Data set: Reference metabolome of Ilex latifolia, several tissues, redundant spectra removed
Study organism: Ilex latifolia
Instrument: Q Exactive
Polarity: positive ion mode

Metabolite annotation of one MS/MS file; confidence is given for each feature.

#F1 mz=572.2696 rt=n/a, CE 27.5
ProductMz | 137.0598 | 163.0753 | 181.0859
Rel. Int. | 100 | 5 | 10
ann | C8H9O2+ | C10H11O2+ | C10H13O3+
Result: Ion C27H42NO12+, likely [M+NH4]+ of C27H38O12; structure open. Estimated probability 0.99.
Structure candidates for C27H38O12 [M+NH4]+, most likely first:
  COc1cc(CC(CO)Oc2c(OC)cc(CCCO)cc2OC)ccc1OC1OC(CO)C(O)C(O)C1O (in silico) (0.15)
  COc1cc(CC(COC2OC(CO)C(O)C(O)C2O)Oc2c(OC)cc(CCCO)cc2OC)ccc1O (in silico) (0.03)
  not listed (0.82)

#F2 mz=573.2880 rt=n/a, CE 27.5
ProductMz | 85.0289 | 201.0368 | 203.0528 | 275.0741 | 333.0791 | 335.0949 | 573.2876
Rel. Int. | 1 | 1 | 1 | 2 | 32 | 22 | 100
ann | - | C6H10NaO6+ | C6H12NaO6+ | C9H16NaO8+ | C11H18NaO10+ | C11H20NaO10+ | precursor
Result: Ion C26H46NaO12+, likely [M+Na]+ of C26H46O12; structure open. Estimated probability 0.98.

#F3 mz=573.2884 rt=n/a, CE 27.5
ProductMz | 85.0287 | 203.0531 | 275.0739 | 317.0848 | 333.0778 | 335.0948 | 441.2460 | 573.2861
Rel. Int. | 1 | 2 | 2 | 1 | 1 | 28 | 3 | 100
ann | - | C6H12NaO6+ | C9H16NaO8+ | - | - | C11H20NaO10+ | C21H38NaO8+ loss of C5H8O4 | precursor
Result: Ion C26H46NaO12+, likely [M+Na]+ of C26H46O12; structure open. Class: Prenol lipids. Estimated probability 0.99.

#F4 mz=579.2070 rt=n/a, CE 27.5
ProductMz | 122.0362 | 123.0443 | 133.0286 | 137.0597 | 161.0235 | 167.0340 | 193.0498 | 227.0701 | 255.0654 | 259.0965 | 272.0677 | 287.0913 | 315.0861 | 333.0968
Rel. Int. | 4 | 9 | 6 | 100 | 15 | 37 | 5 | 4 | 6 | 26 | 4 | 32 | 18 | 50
ann | - | C7H7O2+ | C8H5O2+ | C8H9O2+ | C9H5O3+ | C8H7O4+ | C10H9O4+ | - | C15H11O4+ | C15H15O4+ | - | C16H15O5+ | C17H15O6+ | C17H17O7+
Result: Best ion formula, uncertain: C28H35O13+. Estimated probability 0.59.

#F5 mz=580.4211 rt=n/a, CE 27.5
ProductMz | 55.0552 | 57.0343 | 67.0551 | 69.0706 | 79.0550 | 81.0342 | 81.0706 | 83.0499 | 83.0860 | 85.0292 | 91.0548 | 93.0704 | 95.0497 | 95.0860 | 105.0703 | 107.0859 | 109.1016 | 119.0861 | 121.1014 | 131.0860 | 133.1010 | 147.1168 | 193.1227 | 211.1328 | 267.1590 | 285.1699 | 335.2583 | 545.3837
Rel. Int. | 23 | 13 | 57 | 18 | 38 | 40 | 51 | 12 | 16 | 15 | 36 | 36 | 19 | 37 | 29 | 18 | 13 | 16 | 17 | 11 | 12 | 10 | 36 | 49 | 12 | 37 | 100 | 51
ann | C4H7+ | C3H5O+ | C5H7+ | C5H9+ | C6H7+ | C5H5O+ | C6H9+ | C5H7O+ | C6H11+ | C4H5O2+ | C7H7+ | C7H9+ | C6H7O+ | C7H11+ | C8H9+ | C8H11+ | C8H13+ | C9H11+ | C9H13+ | C10H11+ | C10H13+ | C11H15+ | C12H17O2+ | C12H19O3+ | C15H23O4+ | C15H25O5+ | C21H35O3+ | C33H53O6+ loss of H2O + NH3
Result: Ion C33H58NO7+, likely [M+NH4]+ of C33H54O7; structure open. Estimated probability 0.99.

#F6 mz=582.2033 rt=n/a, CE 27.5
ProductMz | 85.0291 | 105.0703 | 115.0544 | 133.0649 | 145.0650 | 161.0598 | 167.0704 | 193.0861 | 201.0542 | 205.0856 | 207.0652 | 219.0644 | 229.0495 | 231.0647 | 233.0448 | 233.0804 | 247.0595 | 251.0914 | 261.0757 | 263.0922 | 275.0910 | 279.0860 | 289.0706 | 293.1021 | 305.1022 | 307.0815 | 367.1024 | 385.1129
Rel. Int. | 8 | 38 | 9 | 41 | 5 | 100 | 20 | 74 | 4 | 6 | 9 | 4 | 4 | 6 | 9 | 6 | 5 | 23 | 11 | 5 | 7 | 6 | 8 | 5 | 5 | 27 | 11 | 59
ann | C4H5O2+ | C8H9+ | C9H7+ | C9H9O+ | C10H9O+ | C10H9O2+ | C9H11O3+ | C11H13O3+ | C12H9O3+ | C12H13O3+ | C11H11O4+ | - | C13H9O4+ | C13H11O4+ | C12H9O5+ | C13H13O4+ | - | C13H15O5+ | C14H13O5+ | C14H15O5+ | C15H15O5+ | C14H15O6+ | C15H13O6+ | C15H17O6+ | C16H17O6+ | C15H15O7+ | - | C17H21O10+ loss of C6H15NO6
Result: Ion C23H36NO16+, likely [M+NH4]+ of C23H32O16; structure open. Estimated probability 0.99.

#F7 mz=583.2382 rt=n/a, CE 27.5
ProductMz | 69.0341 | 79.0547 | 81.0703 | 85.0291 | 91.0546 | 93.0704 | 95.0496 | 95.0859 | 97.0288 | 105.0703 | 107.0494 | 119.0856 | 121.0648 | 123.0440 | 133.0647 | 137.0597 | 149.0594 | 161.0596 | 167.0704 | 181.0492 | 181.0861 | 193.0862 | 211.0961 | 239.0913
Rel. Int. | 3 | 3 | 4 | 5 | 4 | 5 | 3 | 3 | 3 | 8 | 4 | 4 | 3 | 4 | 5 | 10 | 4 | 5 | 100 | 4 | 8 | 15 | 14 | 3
ann | - | - | C6H9+ | C4H5O2+ | C7H7+ | C7H9+ | - | - | - | C8H9+ | C7H7O+ | - | - | - | C9H9O+ | C8H9O2+ | C9H9O2+ | C10H9O2+ | C9H11O3+ | C9H9O4+ | C10H13O3+ | C11H13O3+ | C11H15O4+ | -
Result: Composition C28H39O13+; not identified further. Estimated probability 0.99.

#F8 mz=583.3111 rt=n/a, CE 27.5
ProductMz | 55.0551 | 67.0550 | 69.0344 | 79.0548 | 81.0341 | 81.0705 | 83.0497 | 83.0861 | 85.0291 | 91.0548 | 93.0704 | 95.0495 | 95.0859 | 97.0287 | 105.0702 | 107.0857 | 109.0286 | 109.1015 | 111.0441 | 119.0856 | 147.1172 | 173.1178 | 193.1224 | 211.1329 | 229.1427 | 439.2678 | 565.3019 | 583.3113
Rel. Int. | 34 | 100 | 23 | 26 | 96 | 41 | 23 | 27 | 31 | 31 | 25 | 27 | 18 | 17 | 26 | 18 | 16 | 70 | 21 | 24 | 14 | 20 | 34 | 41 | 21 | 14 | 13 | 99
ann | C4H7+ | C5H7+ | C4H5O+ | C6H7+ | C5H5O+ | C6H9+ | C5H7O+ | C6H11+ | C4H5O2+ | C7H7+ | C7H9+ | C6H7O+ | C7H11+ | C5H5O2+ | C8H9+ | C8H11+ | C6H5O2+ | C8H13+ | C6H7O2+ | C9H11+ | C11H15+ | C9H17O3+ | C12H17O2+ | C12H19O3+ | - | - | C30H45O10+ loss of H2O | precursor
Result: Composition C30H47O11+; not identified further. Estimated probability 0.99.

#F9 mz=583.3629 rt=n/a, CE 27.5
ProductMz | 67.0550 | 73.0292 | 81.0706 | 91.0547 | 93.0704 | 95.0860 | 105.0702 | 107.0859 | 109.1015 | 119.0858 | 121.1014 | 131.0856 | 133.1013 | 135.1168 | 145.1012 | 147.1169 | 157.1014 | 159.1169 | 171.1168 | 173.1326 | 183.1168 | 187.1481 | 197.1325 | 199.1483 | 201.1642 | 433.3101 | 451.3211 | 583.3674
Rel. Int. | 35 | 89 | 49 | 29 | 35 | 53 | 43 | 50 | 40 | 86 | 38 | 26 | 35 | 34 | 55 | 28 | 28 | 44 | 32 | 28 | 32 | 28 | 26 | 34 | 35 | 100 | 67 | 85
ann | C5H7+ | C3H5O2+ | C6H9+ | C7H7+ | C7H9+ | C7H11+ | C8H9+ | C8H11+ | C8H13+ | C9H11+ | C9H13+ | C10H11+ | C10H13+ | C10H15+ | C11H13+ | C11H15+ | C12H13+ | C12H15+ | C13H15+ | C13H17+ | C14H15+ | C14H19+ | C15H17+ | C15H19+ | C15H21+ | C30H41O2+ loss of C5H10O5 | C30H43O3+ loss of C5H8O4 | precursor
Result: Composition C35H51O7+; not identified further. Estimated probability 0.95.

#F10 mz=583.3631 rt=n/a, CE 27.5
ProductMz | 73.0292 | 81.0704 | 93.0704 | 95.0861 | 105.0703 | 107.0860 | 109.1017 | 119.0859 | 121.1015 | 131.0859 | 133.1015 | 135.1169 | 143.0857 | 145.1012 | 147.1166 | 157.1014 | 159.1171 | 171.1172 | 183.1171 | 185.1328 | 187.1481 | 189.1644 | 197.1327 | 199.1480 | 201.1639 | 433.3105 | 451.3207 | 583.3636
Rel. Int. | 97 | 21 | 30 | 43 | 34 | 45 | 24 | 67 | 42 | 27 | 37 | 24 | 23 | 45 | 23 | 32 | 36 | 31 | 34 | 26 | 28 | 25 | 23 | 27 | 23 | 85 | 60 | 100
ann | C3H5O2+ | C6H9+ | C7H9+ | C7H11+ | C8H9+ | C8H11+ | C8H13+ | C9H11+ | C9H13+ | C10H11+ | C10H13+ | C10H15+ | C11H11+ | C11H13+ | C11H15+ | C12H13+ | C12H15+ | C13H15+ | C14H15+ | C14H17+ | C14H19+ | C14H21+ | C15H17+ | C15H19+ | C15H21+ | C30H41O2+ loss of C5H10O5 | C30H43O3+ loss of C5H8O4 | precursor
Result: Composition C35H51O7+; not identified further. Estimated probability 0.95.

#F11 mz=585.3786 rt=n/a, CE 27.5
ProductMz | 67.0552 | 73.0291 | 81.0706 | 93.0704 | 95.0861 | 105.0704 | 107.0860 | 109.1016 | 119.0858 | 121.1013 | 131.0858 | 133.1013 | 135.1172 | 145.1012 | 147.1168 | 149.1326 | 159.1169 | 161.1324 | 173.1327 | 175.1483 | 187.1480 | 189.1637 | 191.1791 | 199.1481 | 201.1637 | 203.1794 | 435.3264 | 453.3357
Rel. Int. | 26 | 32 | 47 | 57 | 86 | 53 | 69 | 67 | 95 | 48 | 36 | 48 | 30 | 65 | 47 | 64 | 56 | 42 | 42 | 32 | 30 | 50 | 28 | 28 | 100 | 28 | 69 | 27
ann | C5H7+ | C3H5O2+ | C6H9+ | C7H9+ | C7H11+ | C8H9+ | C8H11+ | C8H13+ | C9H11+ | C9H13+ | C10H11+ | C10H13+ | C10H15+ | C11H13+ | C11H15+ | C11H17+ | C12H15+ | C12H17+ | C13H17+ | C13H19+ | C14H19+ | C14H21+ | C14H23+ | C15H19+ | C15H21+ | C15H23+ | C30H43O2+ loss of C5H10O5 | -
Result: Composition C35H53O7+; not identified further. Estimated probability 0.99.

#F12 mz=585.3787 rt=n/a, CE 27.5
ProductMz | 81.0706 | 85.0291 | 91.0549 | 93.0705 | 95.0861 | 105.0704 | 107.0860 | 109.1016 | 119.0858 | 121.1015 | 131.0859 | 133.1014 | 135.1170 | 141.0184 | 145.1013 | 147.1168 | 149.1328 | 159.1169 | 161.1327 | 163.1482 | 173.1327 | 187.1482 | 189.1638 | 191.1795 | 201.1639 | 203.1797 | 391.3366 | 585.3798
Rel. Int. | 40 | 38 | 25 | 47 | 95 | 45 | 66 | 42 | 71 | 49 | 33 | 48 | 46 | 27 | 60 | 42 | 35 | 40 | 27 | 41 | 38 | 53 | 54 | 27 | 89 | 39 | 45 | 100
ann | C6H9+ | C4H5O2+ | C7H7+ | C7H9+ | C7H11+ | C8H9+ | C8H11+ | C8H13+ | C9H11+ | C9H13+ | C10H11+ | C10H13+ | C10H15+ | C6H5O4+ | C11H13+ | C11H15+ | C11H17+ | C12H15+ | C12H17+ | C12H19+ | C13H17+ | C14H19+ | C14H21+ | C14H23+ | C15H21+ | C15H23+ | C29H43+ loss of C6H10O7 | precursor
Result: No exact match. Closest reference: a known compound, CC(=O)OCC1(C)C(OC(C)=O)CCC2(C)CC3CCC4=C(CC(=O)C5C4(C)CCC(OC(C)=O)C5(C)C)CC3(C)CC21 ([M+H]+ 599.3942), shifted by -14.0157 (-CH2). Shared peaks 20, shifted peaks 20. So [M+H]+ of C35H52O7. Suggests one CH2 fewer (demethylated form or lower homolog).

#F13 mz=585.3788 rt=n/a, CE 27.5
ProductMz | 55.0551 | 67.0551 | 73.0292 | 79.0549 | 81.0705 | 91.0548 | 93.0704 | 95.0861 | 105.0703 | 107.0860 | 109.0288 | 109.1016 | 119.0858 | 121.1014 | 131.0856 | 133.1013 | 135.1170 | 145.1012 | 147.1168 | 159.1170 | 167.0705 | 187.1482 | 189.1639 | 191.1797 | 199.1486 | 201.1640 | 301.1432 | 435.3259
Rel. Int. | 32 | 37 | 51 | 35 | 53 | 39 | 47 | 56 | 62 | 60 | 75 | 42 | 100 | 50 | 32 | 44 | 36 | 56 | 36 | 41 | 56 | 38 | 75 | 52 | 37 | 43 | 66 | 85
ann | C4H7+ | C5H7+ | C3H5O2+ | C6H7+ | C6H9+ | C7H7+ | C7H9+ | C7H11+ | C8H9+ | C8H11+ | C6H5O2+ | C8H13+ | C9H11+ | C9H13+ | C10H11+ | C10H13+ | C10H15+ | C11H13+ | C11H15+ | C12H15+ | C9H11O3+ | C14H19+ | C14H21+ | C14H23+ | C15H19+ | C15H21+ | C18H21O4+ | C30H43O2+ loss of C5H10O5
Result: Composition C35H53O7+; not identified further. Estimated probability 0.99.

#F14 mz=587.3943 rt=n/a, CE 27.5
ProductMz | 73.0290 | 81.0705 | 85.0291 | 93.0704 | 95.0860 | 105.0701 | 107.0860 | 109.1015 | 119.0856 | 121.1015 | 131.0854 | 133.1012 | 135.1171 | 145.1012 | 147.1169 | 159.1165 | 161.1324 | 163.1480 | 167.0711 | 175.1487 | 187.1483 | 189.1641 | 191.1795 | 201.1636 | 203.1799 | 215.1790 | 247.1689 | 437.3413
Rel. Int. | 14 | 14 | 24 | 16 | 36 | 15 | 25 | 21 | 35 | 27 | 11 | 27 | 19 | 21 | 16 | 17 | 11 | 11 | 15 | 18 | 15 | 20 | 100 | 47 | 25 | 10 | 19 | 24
ann | C3H5O2+ | C6H9+ | C4H5O2+ | C7H9+ | C7H11+ | C8H9+ | C8H11+ | C8H13+ | C9H11+ | C9H13+ | C10H11+ | C10H13+ | C10H15+ | C11H13+ | C11H15+ | C12H15+ | C12H17+ | C12H19+ | C9H11O3+ | C13H19+ | C14H19+ | C14H21+ | C14H23+ | C15H21+ | C15H23+ | C16H23+ | C16H23O2+ | C30H45O2+ loss of C5H10O5
Result: Composition C35H55O7+; not identified further. Estimated probability 0.99.

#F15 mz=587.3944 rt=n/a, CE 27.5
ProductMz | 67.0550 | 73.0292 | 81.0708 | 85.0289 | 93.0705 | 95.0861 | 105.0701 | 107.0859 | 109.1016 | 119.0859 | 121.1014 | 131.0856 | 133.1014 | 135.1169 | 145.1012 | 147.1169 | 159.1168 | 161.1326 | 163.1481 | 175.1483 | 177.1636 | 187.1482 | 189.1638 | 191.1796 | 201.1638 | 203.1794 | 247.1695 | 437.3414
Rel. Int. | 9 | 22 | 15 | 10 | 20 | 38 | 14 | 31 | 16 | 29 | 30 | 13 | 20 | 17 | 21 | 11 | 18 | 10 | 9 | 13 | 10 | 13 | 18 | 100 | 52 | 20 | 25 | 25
ann | C5H7+ | C3H5O2+ | C6H9+ | C4H5O2+ | C7H9+ | C7H11+ | C8H9+ | C8H11+ | C8H13+ | C9H11+ | C9H13+ | C10H11+ | C10H13+ | C10H15+ | C11H13+ | C11H15+ | C12H15+ | C12H17+ | C12H19+ | C13H19+ | C13H21+ | C14H19+ | C14H21+ | C14H23+ | C15H21+ | C15H23+ | C16H23O2+ | C30H45O2+ loss of C5H10O5
Result: Composition C35H55O7+; not identified further. Estimated probability 0.99.

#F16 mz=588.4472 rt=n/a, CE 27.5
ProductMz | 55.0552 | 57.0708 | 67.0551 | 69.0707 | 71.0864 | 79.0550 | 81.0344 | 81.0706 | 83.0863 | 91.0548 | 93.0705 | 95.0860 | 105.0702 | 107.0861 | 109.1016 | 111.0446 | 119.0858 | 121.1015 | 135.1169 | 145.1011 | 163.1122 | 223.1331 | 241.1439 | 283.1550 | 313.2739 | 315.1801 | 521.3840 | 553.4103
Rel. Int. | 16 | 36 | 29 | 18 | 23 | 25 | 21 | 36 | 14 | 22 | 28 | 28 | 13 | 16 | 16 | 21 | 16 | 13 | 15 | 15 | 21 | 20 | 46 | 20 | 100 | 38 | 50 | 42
ann | C4H7+ | C4H9+ | C5H7+ | C5H9+ | C5H11+ | C6H7+ | C5H5O+ | C6H9+ | C6H11+ | C7H7+ | C7H9+ | C7H11+ | C8H9+ | C8H11+ | C8H13+ | C6H7O2+ | C9H11+ | C9H13+ | C10H15+ | C11H13+ | C11H15O+ | C13H19O3+ | C13H21O4+ | C15H23O5+ | C19H37O3+ | C16H27O6+ | C31H53O6+ loss of CH9NO2 | C32H57O7+ loss of H2O + NH3
Result: Ion C32H62NO8+, likely [M+NH4]+ of C32H58O8; structure open. Estimated probability 1.00.

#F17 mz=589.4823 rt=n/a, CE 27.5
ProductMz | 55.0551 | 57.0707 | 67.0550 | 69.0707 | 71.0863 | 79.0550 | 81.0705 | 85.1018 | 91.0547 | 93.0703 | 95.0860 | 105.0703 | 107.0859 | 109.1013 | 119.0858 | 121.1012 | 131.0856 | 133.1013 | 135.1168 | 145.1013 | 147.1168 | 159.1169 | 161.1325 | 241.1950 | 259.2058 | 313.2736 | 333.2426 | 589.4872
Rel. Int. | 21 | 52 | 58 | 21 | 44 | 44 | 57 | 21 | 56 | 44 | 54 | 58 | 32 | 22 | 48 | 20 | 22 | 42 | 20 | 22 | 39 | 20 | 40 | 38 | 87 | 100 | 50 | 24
ann | C4H7+ | C4H9+ | C5H7+ | C5H9+ | C5H11+ | C6H7+ | C6H9+ | C6H13+ | C7H7+ | C7H9+ | C7H11+ | C8H9+ | C8H11+ | C8H13+ | C9H11+ | C9H13+ | C10H11+ | C10H13+ | C10H15+ | C11H13+ | C11H15+ | C12H15+ | C12H17+ | C18H25+ | C18H27O+ | C19H37O3+ | C21H33O3+ | precursor
Result: Ion C37H65O5+, likely [M+H]+ of C37H64O5; structure open. Estimated probability 0.91.

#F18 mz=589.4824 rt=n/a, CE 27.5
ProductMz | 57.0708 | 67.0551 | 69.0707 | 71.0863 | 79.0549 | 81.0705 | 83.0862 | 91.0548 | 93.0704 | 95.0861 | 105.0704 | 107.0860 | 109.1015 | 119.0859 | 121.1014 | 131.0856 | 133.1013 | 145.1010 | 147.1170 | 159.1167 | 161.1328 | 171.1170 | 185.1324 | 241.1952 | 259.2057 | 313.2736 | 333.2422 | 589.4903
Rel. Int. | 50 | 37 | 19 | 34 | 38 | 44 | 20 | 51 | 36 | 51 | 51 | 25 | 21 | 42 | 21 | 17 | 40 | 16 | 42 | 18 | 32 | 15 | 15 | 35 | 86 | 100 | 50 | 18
ann | C4H9+ | C5H7+ | C5H9+ | C5H11+ | C6H7+ | C6H9+ | C6H11+ | C7H7+ | C7H9+ | C7H11+ | C8H9+ | C8H11+ | C8H13+ | C9H11+ | C9H13+ | C10H11+ | C10H13+ | C11H13+ | C11H15+ | C12H15+ | C12H17+ | C13H15+ | C14H17+ | C18H25+ | C18H27O+ | C19H37O3+ | C21H33O3+ | precursor
Result: Ion C37H65O5+, likely [M+H]+ of C37H64O5; structure open. Class: Glycerolipids. Estimated probability 0.92.

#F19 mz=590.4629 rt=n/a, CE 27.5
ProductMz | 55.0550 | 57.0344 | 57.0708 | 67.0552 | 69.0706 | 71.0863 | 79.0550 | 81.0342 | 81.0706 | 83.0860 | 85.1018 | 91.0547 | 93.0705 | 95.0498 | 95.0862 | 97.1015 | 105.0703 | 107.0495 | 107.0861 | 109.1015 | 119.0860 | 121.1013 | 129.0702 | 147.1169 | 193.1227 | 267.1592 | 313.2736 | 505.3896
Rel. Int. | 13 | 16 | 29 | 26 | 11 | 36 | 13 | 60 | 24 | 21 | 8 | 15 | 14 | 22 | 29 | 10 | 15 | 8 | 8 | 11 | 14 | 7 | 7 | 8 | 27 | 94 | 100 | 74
ann | C4H7+ | C3H5O+ | C4H9+ | C5H7+ | C5H9+ | C5H11+ | C6H7+ | C5H5O+ | C6H9+ | C6H11+ | C6H13+ | C7H7+ | C7H9+ | C6H7O+ | C7H11+ | C7H13+ | C8H9+ | C7H7O+ | C8H11+ | C8H13+ | C9H11+ | C9H13+ | C10H9+ | C11H15+ | C12H17O2+ | C15H23O4+ | C19H37O3+ | C31H53O5+ loss of CH11NO3
Result: Ion C32H64NO8+, likely [M+NH4]+ of C32H60O8; structure open. Estimated probability 0.93.

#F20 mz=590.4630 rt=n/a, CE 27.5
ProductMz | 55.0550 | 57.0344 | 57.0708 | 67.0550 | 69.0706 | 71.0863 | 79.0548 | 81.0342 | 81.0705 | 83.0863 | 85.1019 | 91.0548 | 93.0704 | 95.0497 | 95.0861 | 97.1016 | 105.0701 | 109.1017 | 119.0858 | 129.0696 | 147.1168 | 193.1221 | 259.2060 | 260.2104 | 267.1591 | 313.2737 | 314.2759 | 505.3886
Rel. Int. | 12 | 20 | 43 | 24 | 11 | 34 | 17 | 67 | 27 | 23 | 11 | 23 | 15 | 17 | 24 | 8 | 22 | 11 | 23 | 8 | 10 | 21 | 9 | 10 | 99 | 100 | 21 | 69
ann | C4H7+ | C3H5O+ | C4H9+ | C5H7+ | C5H9+ | C5H11+ | C6H7+ | C5H5O+ | C6H9+ | C6H11+ | C6H13+ | C7H7+ | C7H9+ | C6H7O+ | C7H11+ | C7H13+ | C8H9+ | C8H13+ | C9H11+ | C10H9+ | C11H15+ | C12H17O2+ | C18H27O+ | - | C15H23O4+ | C19H37O3+ | - | C31H53O5+ loss of CH11NO3
Result: Ion C32H64NO8+, likely [M+NH4]+ of C32H60O8; structure open. Estimated probability 0.93.

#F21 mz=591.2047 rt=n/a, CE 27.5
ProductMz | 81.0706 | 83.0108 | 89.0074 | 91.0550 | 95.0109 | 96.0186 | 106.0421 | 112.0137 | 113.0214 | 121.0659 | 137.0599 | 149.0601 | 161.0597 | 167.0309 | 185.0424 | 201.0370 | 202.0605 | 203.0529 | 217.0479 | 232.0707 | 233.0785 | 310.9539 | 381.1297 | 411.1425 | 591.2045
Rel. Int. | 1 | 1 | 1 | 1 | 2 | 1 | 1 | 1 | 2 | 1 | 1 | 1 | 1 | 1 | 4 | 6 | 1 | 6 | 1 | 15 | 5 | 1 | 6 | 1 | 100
ann | C6H9+ | C2H4NaO2+ | - | - | C3H4NaO2+ | - | - | - | C3H6NaO3+ | C8H9O+ | C8H9O2+ | C9H9O2+ | C10H9O2+ | C6H8NaO4+ | C6H10NaO5+ | C6H10NaO6+ | - | C6H12NaO6+ | C10H10NaO4+ | C11H13NaO4+• | C11H14NaO4+ | - | - | C21H24NaO7+ loss of C6H12O6 | precursor
Result: Ion C27H36NaO13+, likely [M+Na]+ of C27H36O13; structure open. Estimated probability 0.94.
Structure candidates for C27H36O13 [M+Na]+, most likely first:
  Guaiacylglycerol beta-sinapyl ether 7-O-glucoside, COc1cc(C(OC2OC(CO)C(O)C(O)C2O)C(CO)Oc2c(OC)cc(C=CCO)cc2OC)ccc1O (0.46)
  COc1cc(C=CCO)ccc1OC(CO)C(OC1OC(CO)C(O)C(O)C1O)c1cc(OC)c(O)c(OC)c1 (0.13)
  Citrusin B, COc1cc(C(O)C(CO)Oc2c(OC)cc(C=CCO)cc2OC)ccc1OC1OC(CO)C(O)C(O)C1O (0.06)
  not listed (0.35)

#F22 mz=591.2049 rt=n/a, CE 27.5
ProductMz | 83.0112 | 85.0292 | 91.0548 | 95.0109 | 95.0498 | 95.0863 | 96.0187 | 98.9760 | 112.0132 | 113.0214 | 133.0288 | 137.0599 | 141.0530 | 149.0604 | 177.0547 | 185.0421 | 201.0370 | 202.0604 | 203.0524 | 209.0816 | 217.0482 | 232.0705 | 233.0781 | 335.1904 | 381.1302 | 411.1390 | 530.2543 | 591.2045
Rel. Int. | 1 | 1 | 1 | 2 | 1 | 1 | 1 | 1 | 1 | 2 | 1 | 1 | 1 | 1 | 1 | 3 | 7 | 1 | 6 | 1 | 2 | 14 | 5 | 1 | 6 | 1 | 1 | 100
ann | - | - | C7H7+ | - | - | - | - | - | - | C3H6NaO3+ | - | - | - | C9H9O2+ | - | C6H10NaO5+ | C6H10NaO6+ | - | C6H12NaO6+ | C11H13O4+ | - | C11H13NaO4+• | - | - | - | - | - | precursor
Result: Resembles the [M+Na]+ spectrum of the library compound (COc1ccc(C(OC2OC(CO)C(O)C(O)C2O)C(CO)Oc2ccc(C=CCO)cc2OC)cc1O, m/z 561.1942); the precursor differs by +CH2O. 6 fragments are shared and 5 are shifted. So [M+Na]+ of C27H36O13. The formula is firmer than the structure.
